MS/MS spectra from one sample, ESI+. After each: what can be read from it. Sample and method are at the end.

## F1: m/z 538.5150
282.2780=21 [C18H36NO+]  266.2687=7  265.2703=28  264.2666=100 [C18H34N+]  252.2734=25
236.2555=6  111.0797=4 [C7H11O+]  83.0650=5
Best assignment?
Cer 18:1;O2/16:0, C34H67NO3, [M+H]+; ceramide by its class-specific fragments. tR 12.5 min.

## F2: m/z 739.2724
737.5076=12  423.1663=6  383.1350=11  382.1391=19  381.1274=100 [C29H17O+]
337.0976=5  336.2208=6  311.1255=4  273.1244=5 [C18H18NaO+]  213.1470=6 [C12H21O3+]
179.0729=4
Annotation?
Ion formula C40H44NaO12+; adduct and structure open. Estimated probability 0.92. tR 6.3 min.

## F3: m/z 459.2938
457.3483=13  396.3447=5  243.1735=4 [C17H23O+]  217.0352=7  215.2327=4
205.1502=5  200.0271=14  199.0229=100 [C8H7O6+]  171.0281=17 [C7H7O5+]  157.0061=4
153.0192=34  139.0027=11  127.0395=44 [C6H7O3+]  125.0250=22  119.0860=9 [C9H11+]
109.0304=12  93.0723=6  81.0336=6 [C5H5O+]
Best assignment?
Likely formula C24H42O8 ([M+H]+, ion C24H43O8+). Estimated probability 0.93. tR 8.6 min.
Chance of each structure for C24H42O8 [M+H]+: tetrabutyl butane-1,2,3,4-tetracarboxylate, CCCCOC(=O)CC(C(=O)OCCCC)C(CC(=O)OCCCC)C(=O)OCCCC 0.08; tetrakis(2-methylpropyl) butane-1,2,3,4-tetracarboxylate, CC(C)COC(=O)CC(C(=O)OCC(C)C)C(CC(=O)OCC(C)C)C(=O)OCC(C)C 0.04; other 0.88

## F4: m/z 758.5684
755.4724=6  445.2318=5 [C22H38O7P+]  283.2617=12 [C18H35O2+]  185.0746=5  184.0719=100 [C5H15NO4P+]
Which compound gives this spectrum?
PC 34:2, C42H80NO8P, [M+H]+; phosphatidylcholine by its class-specific fragments. tR 8.6 min.

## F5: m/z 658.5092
658.5059=27 [precursor]  643.4868=7  642.4865=11  641.4776=34  459.2796=14 [C20H43O11+]
423.1945=5  415.2482=4  366.1378=17  365.1361=75  327.1998=7 [C14H31O8+]
315.2885=7 [C19H39O3+]  283.1707=8  265.1648=5 [C12H25O6+]  261.1048=5  239.1405=5
221.1393=18 [C13H19NO2+•]  183.2092=4 [C13H27+]  178.1131=4  177.1120=57 [C8H17O4+]  163.0748=8 [C10H11O2+]
161.1127=5  134.0880=4  133.0858=100 [C6H13O3+]  131.0720=7  127.1485=7 [C9H19+]
117.0926=5  111.1174=8 [C8H15+]  89.0594=38 [C4H9O2+]  87.0445=9 [C4H7O2+]  85.1001=4 [C6H13+]
What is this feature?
Likely formula C33H68O11 ([M+NH4]+, ion C33H72NO11+). Class: Organooxygen compounds. Estimated probability 0.92. tR 7.4 min.
Chance of each structure for C33H68O11 [M+NH4]+: C13-Alcohol-10-ethoxylate, CCCCCCCCCCCCCOCCOCCOCCOCCOCCOCCOCCOCCOCCOCCO 0.18; CC(C)CCCCCCCCCCOCCOCCOCCOCCOCCOCCOCCOCCOCCOCCO 0.07; other 0.75

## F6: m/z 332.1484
150.0614=15  149.0595=100 [C9H9O2+ from *CCOC(=O)c1ccccc1]  105.0337=86 [C7H5O+ benzoyl]  77.0398=4
Best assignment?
C18H18O5, seen as [M+NH4]+; assigned to Diethylene glycol dibenzoate, O=C(OCCOCCOC(=O)c1ccccc1)c1ccccc1. Class: Benzene and substituted derivatives. Estimated probability 0.95. tR 3.0 min.
Chance of each structure for C18H18O5 [M+NH4]+: Diethylene glycol dibenzoate, O=C(OCCOCCOC(=O)c1ccccc1)c1ccccc1 0.95; other 0.05

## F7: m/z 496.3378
496.3347=16 [precursor]  478.3221=7  265.1548=4 [C12H26O4P+]  184.0727=100 [C5H15NO4P+]  174.0743=10
124.9998=13 [C2H6O4P+]  104.1059=23 [C5H14NO+]
What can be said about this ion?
Fragments are those of a lysophosphatidylcholine. Mass fits LPC 16:0, C24H50NO7P, as [M+H]+. tR 6.7 min.

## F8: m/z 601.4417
601.4371=40 [precursor]  599.4244=12  482.3651=8  471.1646=7  459.3875=4
359.2213=4 [C20H33F2OS+]  345.1958=5  321.1880=7  320.1875=24  319.1859=100
318.1739=13  317.1706=18  316.1639=7 [C15H24F2N3S+]  315.1517=19 [C18H23N2OS+]  301.1762=5
297.2645=4 [C16H33N4O+]  296.2390=4  296.2101=5 [C19H26N3+]  259.0281=4  199.1474=5
161.1374=6  151.1096=4  150.1353=4  121.1106=5
Identity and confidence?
Level 4: C31H58F2N6OS | [M+H]+. tR 10.4 min.

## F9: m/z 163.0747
106.0369=17  105.0331=100 [C7H5O+ loss of C3H6O]  77.0391=42 [C6H5+ loss of C4H6O2]
Best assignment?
Ion formula C10H11O2+; adduct and structure open. Estimated probability 1.00. tR 4.8 min.
Chance of each structure: Allyl benzoate, C=CCOC(=O)c1ccccc1 as [M+H]+ 0.11; Benzoylacetone, CC(=O)CC(=O)c1ccccc1 as [M+H]+ 0.07; cyclopropyl benzoate, O=C(OC1CC1)c1ccccc1 as [M+H]+ 0.04; 3-hydroxypropyl benzoate, O=C(OCCCO)c1ccccc1 as [M+H-H2O]+ 0.03; 2-hydroxypropyl benzoate, CC(O)COC(=O)c1ccccc1 as [M+H-H2O]+ 0.03; other 0.72

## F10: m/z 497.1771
497.1762=100 [precursor]  382.0984=11  381.0936=51 [C19H18NaO7+]  277.0672=8 [C12H14NaO6+]  261.1076=4 [C13H18NaO4+]
234.0842=8  233.0782=62 [C11H14NaO4+]
What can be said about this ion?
Likely formula C25H30O9 ([M+Na]+, ion C25H30NaO9+). Class: Benzene and substituted derivatives. Estimated probability 0.91. tR 6.0 min.

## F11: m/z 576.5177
337.1025=11  291.1871=14  228.2041=12  227.1994=100 [C14H27O2+]  199.1435=5
Annotation?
Likely formula C33H66O6 ([M+NH4]+, ion C33H70NO6+). Class: Fatty Acyls. Estimated probability 0.91. tR 11.6 min.
Chance of each structure for C33H66O6 [M+NH4]+: 2-[2-[2-(2-tridecoxyethoxy)ethoxy]ethoxy]ethyl dodecanoate, CCCCCCCCCCCCCOCCOCCOCCOCCOC(=O)CCCCCCCCCCC 0.51; other 0.49

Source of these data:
Sample origin: Homo sapiens
MS platform: maXis
Study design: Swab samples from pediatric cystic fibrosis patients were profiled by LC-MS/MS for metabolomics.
Method: maXis LC-MS/MS
Clinical group: pediatric cystic fibrosis
Study: Pediatric CF samples
Repository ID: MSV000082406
